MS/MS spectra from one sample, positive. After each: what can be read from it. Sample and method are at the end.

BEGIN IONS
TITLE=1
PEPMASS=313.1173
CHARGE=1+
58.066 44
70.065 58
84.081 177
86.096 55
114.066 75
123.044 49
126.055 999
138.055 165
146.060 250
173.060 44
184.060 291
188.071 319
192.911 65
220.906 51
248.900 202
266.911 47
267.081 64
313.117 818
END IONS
C17H17N2O4+; most likely C17H16N2O4 as [M+H]+. No structure assigned. Confidence 0.95. RT 2.7 min.
Peaks:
  313.117 C17H17N2O4+ (precursor)
  188.071 C11H10NO2+
  184.060 C8H10NO4+
  173.060 C11H9O2+
  146.060 C9H8NO+
  138.055 C7H8NO2+
  126.055 C6H8NO2+
  123.044 C7H7O2+
  84.081 C5H10N+
  70.065 C4H8N+
  58.066 C3H8N+
Chance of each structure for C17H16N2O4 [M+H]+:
  Calipyridone C, Cc1cc(O)cc(=O)n1C(Cc1c[nH]c2ccccc12)C(=O)O, p=0.50
  2-(2,6-dihydroxyanilino)-3-(1H-indol-3-yl)propanoic acid, O=C(O)C(Cc1c[nH]c2ccccc12)Nc1c(O)cccc1O, p=0.03
  something else, p=0.47

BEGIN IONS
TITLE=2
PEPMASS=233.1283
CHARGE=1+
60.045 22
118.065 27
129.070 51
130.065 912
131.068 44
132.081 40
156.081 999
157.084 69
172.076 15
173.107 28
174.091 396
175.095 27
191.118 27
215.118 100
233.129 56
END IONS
Ion formula C13H17N2O2+; adduct and structure open. Likely class: Indoles and derivatives. Confidence 1.00. RT 2.8 min.
Peaks:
  233.129 C13H17N2O2+ (precursor)
  215.118 C13H15N2O+
  174.091 C11H12NO+
  156.081 C11H10N+
  130.065 C9H8N+
  129.070 C10H9+

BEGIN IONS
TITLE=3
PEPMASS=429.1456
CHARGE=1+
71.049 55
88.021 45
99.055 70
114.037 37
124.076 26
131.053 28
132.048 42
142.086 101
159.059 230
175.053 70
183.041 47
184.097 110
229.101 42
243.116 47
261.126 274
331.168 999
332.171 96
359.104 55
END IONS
C15H30N2O8PS+; most likely C15H29N2O8PS as [M+H]+. No structure assigned. Likely class: Carboxylic acids and derivatives. Confidence 0.95. RT 2.9 min.
Peaks:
  359.104 C11H24N2O7PS+
  331.168 C15H27N2O4S+
  243.116 C11H19N2O2S+
  184.097 C9H14NO3+
  183.041 C5H12O5P+
  159.059 C6H11N2OS+
  142.086 C7H12NO2+
  132.048 C5H10NOS+
  99.055 C4H7N2O+
  88.021 C3H6NS+
  71.049 C4H7O+
Chance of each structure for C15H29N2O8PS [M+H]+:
  butanoyl-4'-phosphopantetheine, CCCC(=O)SCCNC(=O)CCNC(=O)C(O)C(C)(C)COP(=O)(O)O, p=0.48
  something else, p=0.52

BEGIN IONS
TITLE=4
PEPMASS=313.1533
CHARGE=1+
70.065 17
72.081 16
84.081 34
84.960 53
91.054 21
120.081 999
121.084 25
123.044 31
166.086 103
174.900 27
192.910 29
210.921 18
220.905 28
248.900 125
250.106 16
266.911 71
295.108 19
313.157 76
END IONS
Level 2: Phe-Phe | C18H20N2O3 | [M+H]+ | NC(Cc1ccccc1)C(=O)NC(Cc1ccccc1)C(=O)O. Belongs to Organic acids and derivatives / Carboxylic acids and derivatives. RT 2.9 min.
Peaks:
  313.157 C18H21N2O3+ (precursor)
  166.086 C9H12NO2+
  123.044 C7H7O2+
  120.081 C8H10N+ phenylalanine immonium
  84.081 C5H10N+
  70.065 C4H8N+

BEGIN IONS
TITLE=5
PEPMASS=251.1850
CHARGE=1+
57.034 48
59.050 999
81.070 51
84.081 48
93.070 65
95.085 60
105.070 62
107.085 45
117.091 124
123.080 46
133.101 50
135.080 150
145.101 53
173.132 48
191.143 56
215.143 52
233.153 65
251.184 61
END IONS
C12H27O5+; most likely C12H26O5 as [M+H]+. No structure assigned. Likely class: Organooxygen compounds. Confidence 0.94. RT 2.9 min.
Peaks:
  251.184 C12H27O5+ (precursor)
  135.080 C9H11O+
  133.101 C10H13+
  123.080 C8H11O+
  117.091 C6H13O2+
  107.085 C8H11+
  105.070 C8H9+
  95.085 C7H11+
  93.070 C7H9+
  81.070 C6H9+
  59.050 C3H7O+
  57.034 C3H5O+
Chance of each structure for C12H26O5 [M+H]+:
  Tetrapropylene glycol, CC(O)COC(C)COC(C)COC(C)CO, p=0.48
  CC(O)COCC(C)OC(C)COCC(C)O, p=0.05
  1-[2-[2-(2-hydroxypropoxy)propoxy]propoxy]propan-2-ol, CC(O)COCC(C)OCC(C)OCC(C)O, p=0.04
  CC(O)COC(C)COCC(C)OCC(C)O, p=0.04
  something else, p=0.39

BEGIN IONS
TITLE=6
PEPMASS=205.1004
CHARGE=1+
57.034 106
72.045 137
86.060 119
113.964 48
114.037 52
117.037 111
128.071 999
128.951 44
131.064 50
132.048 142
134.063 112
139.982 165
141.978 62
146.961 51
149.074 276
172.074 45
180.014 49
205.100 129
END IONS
C8H17N2O2S+; most likely C8H16N2O2S as [M+H]+. No structure assigned. Likely class: Carboxylic acids and derivatives. Confidence 0.91. RT 3.0 min.
Peaks:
  205.100 C8H17N2O2S+ (precursor)
  149.074 C5H13N2OS+
  134.063 C5H12NOS+
  132.048 C5H10NOS+
  131.064 C5H11N2S+
  128.071 C6H10NO2+
  117.037 C5H9OS+
  114.037 C5H8NS+
  86.060 C4H8NO+
  72.045 C3H6NO+
  57.034 C3H5O+
Chance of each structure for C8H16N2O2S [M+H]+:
  CCC(=O)NCCC(=O)NCCS (in silico), p=0.10
  something else, p=0.90

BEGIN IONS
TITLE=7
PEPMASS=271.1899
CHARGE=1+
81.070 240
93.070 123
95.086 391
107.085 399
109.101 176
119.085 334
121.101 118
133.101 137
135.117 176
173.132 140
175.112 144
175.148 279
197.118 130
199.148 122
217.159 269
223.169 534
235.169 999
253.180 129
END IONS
C15H27O4+; most likely C15H26O4 as [M+H]+. No structure assigned. Confidence 0.89. RT 3.1 min.
Peaks:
  253.180 C15H25O3+
  235.169 C15H23O2+
  223.169 C14H23O2+
  217.159 C15H21O+
  199.148 C15H19+
  197.118 C11H17O3+
  175.148 C13H19+
  175.112 C12H15O+
  173.132 C13H17+
  135.117 C10H15+
  133.101 C10H13+
  121.101 C9H13+
  119.085 C9H11+
  109.101 C8H13+
  107.085 C8H11+
  95.086 C7H11+
  93.070 C7H9+
  81.070 C6H9+
Chance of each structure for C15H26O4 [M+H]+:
  CC1CCC2C(C)(C)CC(C)(CO)C2(O)C1C(=O)O, p=0.05
  CC1(CO)C(O)CCC2(C)C1CCCC21OCCO1, p=0.05
  something else, p=0.90

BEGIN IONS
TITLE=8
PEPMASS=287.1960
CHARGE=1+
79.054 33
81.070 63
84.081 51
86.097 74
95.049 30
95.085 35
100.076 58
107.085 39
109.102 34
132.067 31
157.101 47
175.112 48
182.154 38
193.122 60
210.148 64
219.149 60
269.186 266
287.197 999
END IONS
Ion formula probably C14H27N2O4+. Confidence 0.74. RT 3.1 min.
Peaks:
  287.197 C14H27N2O4+ (precursor)
  269.186 C14H25N2O3+
  219.149 C13H19N2O+
  210.148 C12H20NO2+
  193.122 C12H17O2+
  182.154 C11H20NO+
  175.112 C12H15O+
  157.101 C12H13+
  107.085 C8H11+
  100.076 C5H10NO+
  95.085 C7H11+
  95.049 C6H7O+
  86.097 C5H12N+
  84.081 C5H10N+
  81.070 C6H9+
  79.054 C6H7+

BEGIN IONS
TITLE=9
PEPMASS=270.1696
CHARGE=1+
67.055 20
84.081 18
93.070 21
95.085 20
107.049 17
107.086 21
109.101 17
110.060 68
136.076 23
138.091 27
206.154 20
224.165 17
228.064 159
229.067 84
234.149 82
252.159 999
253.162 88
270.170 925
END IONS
C14H24NO4+; most likely C14H23NO4 as [M+H]+. No structure assigned. Confidence 0.84. RT 3.2 min.
Peaks:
  270.170 C14H24NO4+ (precursor)
  252.159 C14H22NO3+
  234.149 C14H20NO2+
  110.060 C6H8NO+

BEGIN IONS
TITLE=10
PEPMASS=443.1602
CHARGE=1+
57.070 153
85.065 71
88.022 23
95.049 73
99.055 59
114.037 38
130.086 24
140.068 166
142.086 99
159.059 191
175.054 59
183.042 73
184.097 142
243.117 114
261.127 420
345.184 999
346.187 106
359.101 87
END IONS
C16H32N2O8PS+; most likely C16H31N2O8PS as [M+H]+. No structure assigned. Likely class: Carboxylic acids and derivatives. Confidence 0.92. RT 3.2 min.
Peaks:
  345.184 C16H29N2O4S+
  261.127 C11H21N2O3S+
  184.097 C9H14NO3+
  183.042 C5H12O5P+
  159.059 C6H11N2OS+
  142.086 C7H12NO2+
  99.055 C4H7N2O+
  95.049 C6H7O+
  85.065 C5H9O+
  57.070 C4H9+

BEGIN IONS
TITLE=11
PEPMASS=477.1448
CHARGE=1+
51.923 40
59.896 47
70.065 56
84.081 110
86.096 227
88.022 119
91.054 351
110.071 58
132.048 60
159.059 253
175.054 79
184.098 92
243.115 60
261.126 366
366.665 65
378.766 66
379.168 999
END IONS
C19H30N2O8PS+; most likely C19H29N2O8PS as [M+H]+. No structure assigned. Likely class: Carboxylic acids and derivatives. Confidence 0.93. RT 3.4 min.
Peaks:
  379.168 C19H27N2O4S+
  243.115 C12H20O3P+
  184.098 C9H14NO3+
  159.059 C6H11N2OS+
  132.048 C5H10NOS+
  91.054 C7H7+
  88.022 C3H6NS+
  86.096 C5H12N+
  84.081 C5H10N+
  70.065 C4H8N+
Chance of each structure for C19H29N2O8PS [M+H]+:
  CC(C)(COP(=O)(O)O)C(O)C(=O)NCCC(=O)NCCSC(=O)Cc1ccccc1 (in silico), p=0.22
  something else, p=0.78

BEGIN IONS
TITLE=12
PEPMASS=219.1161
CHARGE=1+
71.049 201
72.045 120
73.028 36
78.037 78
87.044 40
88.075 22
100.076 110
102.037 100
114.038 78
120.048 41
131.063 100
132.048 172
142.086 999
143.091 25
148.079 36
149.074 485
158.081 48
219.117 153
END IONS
C9H19N2O2S+; most likely C9H18N2O2S as [M+H]+. No structure assigned. Likely class: Carboxylic acids and derivatives. Confidence 0.97. RT 3.4 min.
Peaks:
  219.117 C9H19N2O2S+ (precursor)
  149.074 C5H13N2OS+
  142.086 C7H12NO2+
  132.048 C5H10NOS+
  131.063 C5H11N2S+
  120.048 C4H10NOS+
  114.038 C5H8NS+
  102.037 C4H8NS+
  100.076 C5H10NO+
  78.037 C2H8NS+
  72.045 C3H6NO+
  71.049 C4H7O+
Chance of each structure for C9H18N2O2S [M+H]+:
  CC(C)C(=O)NCCC(=O)NCCS (in silico), p=0.16
  N-[3-oxo-3-(2-sulfanylethylamino)propyl]butanamide, CCCC(=O)NCCC(=O)NCCS, p=0.08
  something else, p=0.76

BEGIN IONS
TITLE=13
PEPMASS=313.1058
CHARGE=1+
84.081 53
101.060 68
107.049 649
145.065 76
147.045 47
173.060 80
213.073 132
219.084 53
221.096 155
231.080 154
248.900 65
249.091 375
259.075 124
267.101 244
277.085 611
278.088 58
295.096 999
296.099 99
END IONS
Ion formula C18H17O5+; adduct and structure open. Confidence 1.00. RT 3.5 min.
Peaks:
  295.096 C18H15O4+
  277.085 C18H13O3+
  267.101 C17H15O3+
  259.075 C18H11O2+
  249.091 C17H13O2+
  231.080 C17H11O+
  221.096 C16H13O+
  173.060 C11H9O2+
  147.045 C9H7O2+
  145.065 C10H9O+
  107.049 C7H7O+
  101.060 C5H9O2+

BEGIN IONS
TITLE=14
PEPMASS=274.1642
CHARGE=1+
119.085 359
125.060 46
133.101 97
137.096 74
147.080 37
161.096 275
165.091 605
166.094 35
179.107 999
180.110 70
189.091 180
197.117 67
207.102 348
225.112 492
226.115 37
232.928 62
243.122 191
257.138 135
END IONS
Ion formula C13H24NO5+; adduct and structure open. Confidence 1.00. RT 3.5 min.
Peaks:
  257.138 C13H21O5+
  243.122 C12H19O5+
  225.112 C12H17O4+
  207.102 C12H15O3+
  197.117 C11H17O3+
  189.091 C12H13O2+
  179.107 C11H15O2+
  165.091 C10H13O2+
  161.096 C11H13O+
  137.096 C9H13O+
  133.101 C10H13+
  125.060 C7H9O2+
  119.085 C9H11+

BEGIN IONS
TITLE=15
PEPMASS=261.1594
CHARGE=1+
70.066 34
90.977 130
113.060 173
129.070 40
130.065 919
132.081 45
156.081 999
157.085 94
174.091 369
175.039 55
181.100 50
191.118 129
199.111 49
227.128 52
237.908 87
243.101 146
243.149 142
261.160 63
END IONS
C15H21N2O2+; most likely C15H20N2O2 as [M+H]+. No structure assigned. Likely class: Indoles and derivatives. Confidence 0.96. RT 3.5 min.
Peaks:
  261.160 C15H21N2O2+ (precursor)
  243.149 C15H19N2O+
  199.111 C14H15O+
  191.118 C11H15N2O+
  181.100 C14H13+
  174.091 C11H12NO+
  156.081 C11H10N+
  132.081 C9H10N+
  130.065 C9H8N+
  129.070 C10H9+
  113.060 C6H9O2+
Chance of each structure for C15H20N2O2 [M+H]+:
  N-[(2S)-1-hydroxy-3-(1H-indol-3-yl)propan-2-yl]butanamide, CCCC(=O)NC(CO)Cc1c[nH]c2ccccc12, p=0.40
  CC(C)C(=O)NC(CO)Cc1c[nH]c2ccccc12 (in silico), p=0.06
  something else, p=0.54

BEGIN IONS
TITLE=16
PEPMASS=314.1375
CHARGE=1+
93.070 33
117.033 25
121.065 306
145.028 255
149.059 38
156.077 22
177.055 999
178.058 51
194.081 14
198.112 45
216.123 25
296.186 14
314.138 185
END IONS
Putatively feruloyltyramine (C18H19NO4, [M+H]+): COc1cc(C=CC(=O)NCCc2ccc(O)cc2)ccc1O. Belongs to Phenols. RT 3.7 min.
Peaks:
  314.138 C18H20NO4+ (precursor)
  194.081 C10H12NO3+
  177.055 C10H9O3+ feruloyl acylium
  149.059 C9H9O2+
  145.028 C9H5O2+
  121.065 C8H9O+
  117.033 C8H5O+
  93.070 C7H9+

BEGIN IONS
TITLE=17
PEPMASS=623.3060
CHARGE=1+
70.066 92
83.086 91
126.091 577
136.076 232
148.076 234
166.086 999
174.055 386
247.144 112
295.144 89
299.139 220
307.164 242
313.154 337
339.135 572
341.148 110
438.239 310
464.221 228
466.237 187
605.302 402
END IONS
C33H43N4O8+; most likely C33H42N4O8 as [M+H]+. No structure assigned. Likely class: Tetrapyrroles and derivatives. Confidence 0.92. RT 3.8 min.
Peaks:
  466.237 C31H32NO3+
  464.221 C31H30NO3+
  438.239 C25H32N3O4+
  341.148 C19H21N2O4+
  339.135 C19H19N2O4+
  313.154 C18H21N2O3+
  307.164 C16H23N2O4+
  299.139 C17H19N2O3+
  295.144 C18H19N2O2+
  247.144 C14H19N2O2+
  174.055 C10H8NO2+
  166.086 C9H12NO2+
  148.076 C9H10NO+
  136.076 C8H10NO+
  126.091 C7H12NO+
  83.086 C6H11+
  70.066 C4H8N+

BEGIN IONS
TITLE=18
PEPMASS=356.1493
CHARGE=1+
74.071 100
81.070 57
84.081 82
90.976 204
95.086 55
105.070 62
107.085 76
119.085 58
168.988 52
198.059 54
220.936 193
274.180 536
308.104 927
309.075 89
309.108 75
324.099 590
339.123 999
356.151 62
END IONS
Ion formula C20H22NO5+; adduct and structure open. Confidence 0.91. RT 3.8 min.
Peaks:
  356.151 C20H22NO5+ (precursor)
  339.123 C20H19O5+
  324.099 C19H16O5+•
  308.104 C19H16O4+•
  119.085 C9H11+
  107.085 C8H11+
  105.070 C8H9+
  95.086 C7H11+
  84.081 C5H10N+
  81.070 C6H9+

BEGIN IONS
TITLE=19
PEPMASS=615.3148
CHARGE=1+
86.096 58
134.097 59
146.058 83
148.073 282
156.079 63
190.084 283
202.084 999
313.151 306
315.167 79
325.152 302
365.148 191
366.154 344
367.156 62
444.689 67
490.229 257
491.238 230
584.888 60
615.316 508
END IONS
C33H44N4NaO6+; most likely C33H44N4O6 as [M+Na]+. No structure assigned. Likely class: Tetrapyrroles and derivatives. Confidence 0.96. RT 3.9 min.
Peaks:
  615.316 C33H44N4NaO6+ (precursor)
  491.238 C28H36NaO6+
  490.229 C26H33N3NaO5+
  202.084 C10H13NNaO2+
  190.084 C9H13NNaO2+
  156.079 C9H11NNa+
  148.073 C7H11NNaO+
  146.058 C7H9NNaO+
  134.097 C9H12N+
  86.096 C5H12N+
Chance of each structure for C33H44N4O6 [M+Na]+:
  Urobilinogen, CCC1=C(C)C(Cc2[nH]c(Cc3[nH]c(CC4NC(=O)C(C)=C4CC)c(C)c3CCC(=O)O)c(CCC(=O)O)c2C)NC1=O, p=0.61
  CCC1=C(C)C(Cc2[nH]c(Cc3[nH]c(CC4NC(=O)C(CC)=C4C)c(C)c3CCC(=O)O)c(CCC(=O)O)c2C)NC1=O, p=0.08
  something else, p=0.31

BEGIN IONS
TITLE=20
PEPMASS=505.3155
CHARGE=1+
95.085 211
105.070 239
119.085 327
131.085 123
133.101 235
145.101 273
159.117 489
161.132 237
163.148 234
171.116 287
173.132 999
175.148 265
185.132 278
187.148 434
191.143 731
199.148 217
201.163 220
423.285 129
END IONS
C29H45O7+; most likely C29H44O7 as [M+H]+. No structure assigned. Confidence 0.94. RT 4.0 min.
Peaks:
  201.163 C15H21+
  199.148 C15H19+
  191.143 C13H19O+
  187.148 C14H19+
  185.132 C14H17+
  175.148 C13H19+
  173.132 C13H17+
  171.116 C13H15+
  163.148 C12H19+
  161.132 C12H17+
  159.117 C12H15+
  145.101 C11H13+
  133.101 C10H13+
  131.085 C10H11+
  119.085 C9H11+
  105.070 C8H9+
  95.085 C7H11+

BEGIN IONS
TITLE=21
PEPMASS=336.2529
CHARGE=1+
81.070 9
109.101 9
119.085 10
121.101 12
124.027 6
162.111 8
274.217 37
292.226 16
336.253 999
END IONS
Ion formula C20H34NO3+; adduct and structure open. Confidence 0.97. RT 4.0 min.
Peaks:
  336.253 C20H34NO3+ (precursor)
  292.226 C18H30NO2+
  274.217 C18H28NO+
  121.101 C9H13+
  119.085 C9H11+
  109.101 C8H13+
  81.070 C6H9+
Chance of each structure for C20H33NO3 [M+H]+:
  COCOC1CCC2C(CCC3C2CCC2(C)NC(=O)CCC32)C1, p=0.12
  COCOC1CCC2C(CCC3C2CCC2(C)C(=NO)CCC32)C1, p=0.04
  CC(O)C1CCC2C3NC(=O)C4CC(O)CCC4(C)C3CCC12C, p=0.04
  something else, p=0.80

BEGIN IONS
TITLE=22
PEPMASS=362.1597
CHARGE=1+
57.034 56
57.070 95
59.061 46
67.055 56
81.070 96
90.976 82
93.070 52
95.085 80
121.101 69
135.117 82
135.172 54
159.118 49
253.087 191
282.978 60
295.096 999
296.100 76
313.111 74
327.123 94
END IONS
C19H24NO6+; most likely C19H20O6 as [M+NH4]+. No structure assigned. Confidence 0.93. RT 4.0 min.
Peaks:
  327.123 C19H19O5+
  295.096 C18H15O4+
  253.087 C16H13O3+
  135.117 C10H15+
  121.101 C9H13+
  95.085 C7H11+
  93.070 C7H9+
  81.070 C6H9+
  67.055 C5H7+
  57.070 C4H9+
  57.034 C3H5O+

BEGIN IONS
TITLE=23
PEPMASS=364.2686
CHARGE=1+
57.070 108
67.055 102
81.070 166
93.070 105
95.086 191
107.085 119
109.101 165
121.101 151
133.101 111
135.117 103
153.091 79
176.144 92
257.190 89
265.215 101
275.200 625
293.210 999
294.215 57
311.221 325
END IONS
C18H38NO6+; most likely C18H34O6 as [M+NH4]+. No structure assigned. Likely class: Fatty Acyls. Confidence 0.97. RT 4.3 min.
Peaks:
  311.221 C18H31O4+
  293.210 C18H29O3+
  275.200 C18H27O2+
  265.215 C17H29O2+
  176.144 C12H18N+
  153.091 C9H13O2+
  135.117 C10H15+
  133.101 C10H13+
  121.101 C9H13+
  109.101 C8H13+
  107.085 C8H11+
  95.086 C7H11+
  93.070 C7H9+
  81.070 C6H9+
  67.055 C5H7+
  57.070 C4H9+
Chance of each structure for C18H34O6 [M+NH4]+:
  Phloionic acid, O=C(O)CCCCCCCC(O)C(O)CCCCCCCC(=O)O, p=0.46
  something else, p=0.54

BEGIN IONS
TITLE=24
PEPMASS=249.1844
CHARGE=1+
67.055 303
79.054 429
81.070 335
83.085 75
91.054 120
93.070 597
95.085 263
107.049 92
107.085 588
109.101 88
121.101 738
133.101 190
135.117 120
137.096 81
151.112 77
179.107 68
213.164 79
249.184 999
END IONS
Ion formula C16H25O2+; adduct and structure open. Confidence 1.00. RT 4.5 min.
Peaks:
  249.184 C16H25O2+ (precursor)
  213.164 C16H21+
  179.107 C11H15O2+
  151.112 C10H15O+
  137.096 C9H13O+
  135.117 C10H15+
  133.101 C10H13+
  121.101 C9H13+
  109.101 C8H13+
  107.085 C8H11+
  107.049 C7H7O+
  95.085 C7H11+
  93.070 C7H9+
  91.054 C7H7+
  83.085 C6H11+
  81.070 C6H9+
  79.054 C6H7+
  67.055 C5H7+

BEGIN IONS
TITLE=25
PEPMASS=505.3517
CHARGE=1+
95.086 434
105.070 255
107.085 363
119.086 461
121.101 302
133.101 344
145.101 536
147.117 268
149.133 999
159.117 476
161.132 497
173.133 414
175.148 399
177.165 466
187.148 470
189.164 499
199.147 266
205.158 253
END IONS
C30H49O6+; most likely C30H48O6 as [M+H]+. No structure assigned. Likely class: Prenol lipids. Confidence 0.96. RT 4.5 min.
Peaks:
  205.158 C14H21O+
  199.147 C15H19+
  189.164 C14H21+
  187.148 C14H19+
  177.165 C13H21+
  175.148 C13H19+
  173.133 C13H17+
  161.132 C12H17+
  159.117 C12H15+
  149.133 C11H17+
  147.117 C11H15+
  145.101 C11H13+
  133.101 C10H13+
  121.101 C9H13+
  119.086 C9H11+
  107.085 C8H11+
  105.070 C8H9+
  95.086 C7H11+

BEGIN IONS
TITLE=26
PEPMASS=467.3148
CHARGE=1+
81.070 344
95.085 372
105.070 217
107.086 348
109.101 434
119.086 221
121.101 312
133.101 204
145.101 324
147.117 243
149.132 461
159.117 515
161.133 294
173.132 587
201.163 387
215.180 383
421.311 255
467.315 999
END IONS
Ion formula C30H43O4+; adduct and structure open. Confidence 0.99. RT 4.7 min.
Peaks:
  467.315 C30H43O4+ (precursor)
  421.311 C29H41O2+
  215.180 C16H23+
  201.163 C15H21+
  173.132 C13H17+
  161.133 C12H17+
  159.117 C12H15+
  149.132 C11H17+
  147.117 C11H15+
  145.101 C11H13+
  133.101 C10H13+
  121.101 C9H13+
  119.086 C9H11+
  109.101 C8H13+
  107.086 C8H11+
  105.070 C8H9+
  95.085 C7H11+
  81.070 C6H9+

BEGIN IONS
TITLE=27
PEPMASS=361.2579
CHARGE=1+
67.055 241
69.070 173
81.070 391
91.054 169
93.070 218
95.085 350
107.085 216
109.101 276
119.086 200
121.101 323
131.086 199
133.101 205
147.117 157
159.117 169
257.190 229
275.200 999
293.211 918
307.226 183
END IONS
C19H37O6+; most likely C19H36O6 as [M+H]+. No structure assigned. Likely class: Fatty Acyls. Confidence 0.96. RT 5.0 min.
Peaks:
  307.226 C19H31O3+
  293.211 C18H29O3+
  275.200 C18H27O2+
  257.190 C18H25O+
  159.117 C12H15+
  147.117 C11H15+
  133.101 C10H13+
  131.086 C10H11+
  121.101 C9H13+
  119.086 C9H11+
  109.101 C8H13+
  107.085 C8H11+
  95.085 C7H11+
  93.070 C7H9+
  91.054 C7H7+
  81.070 C6H9+
  69.070 C5H9+
  67.055 C5H7+

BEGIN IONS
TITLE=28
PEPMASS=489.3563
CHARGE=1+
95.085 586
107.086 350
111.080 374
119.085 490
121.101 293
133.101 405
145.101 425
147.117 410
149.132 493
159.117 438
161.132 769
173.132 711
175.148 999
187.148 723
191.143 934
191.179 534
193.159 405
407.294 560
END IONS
C30H49O5+; most likely C30H48O5 as [M+H]+. No structure assigned. Likely class: Prenol lipids. Confidence 0.93. RT 5.0 min.
Peaks:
  407.294 C28H39O2+
  193.159 C13H21O+
  191.179 C14H23+
  191.143 C13H19O+
  187.148 C14H19+
  175.148 C13H19+
  173.132 C13H17+
  161.132 C12H17+
  159.117 C12H15+
  149.132 C11H17+
  147.117 C11H15+
  145.101 C11H13+
  133.101 C10H13+
  121.101 C9H13+
  119.085 C9H11+
  111.080 C7H11O+
  107.086 C8H11+
  95.085 C7H11+

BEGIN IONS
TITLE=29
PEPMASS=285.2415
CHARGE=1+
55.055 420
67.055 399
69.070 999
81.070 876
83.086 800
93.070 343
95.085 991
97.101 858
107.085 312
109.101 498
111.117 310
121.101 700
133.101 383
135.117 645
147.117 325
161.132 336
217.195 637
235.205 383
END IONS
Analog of Methyl 12-hydroxyoctadecanoate (CCCCCCC(O)CCCCCCCCCCC(=O)OC); mass difference -30.0470, -C2H6. (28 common, 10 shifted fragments) Likely C17H32O3, observed as [M+H]+. RT 5.3 min.
Peaks:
  235.205 C16H27O+
  217.195 C16H25+
  147.117 C11H15+
  135.117 C10H15+
  133.101 C10H13+
  121.101 C9H13+
  111.117 C8H15+
  109.101 C8H13+
  107.085 C8H11+
  97.101 C7H13+
  95.085 C7H11+
  93.070 C7H9+
  83.086 C6H11+
  81.070 C6H9+
  69.070 C5H9+
  67.055 C5H7+
  55.055 C4H7+

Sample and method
Sample origin: Mus musculus
MS platform: Q Exactive
Preparation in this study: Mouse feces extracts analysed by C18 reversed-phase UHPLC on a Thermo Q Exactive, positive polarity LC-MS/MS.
Material: feces
Genotype: Fpr1 knockout
Medium: normal chow diet
Project: SEED - Fpr1
Accession: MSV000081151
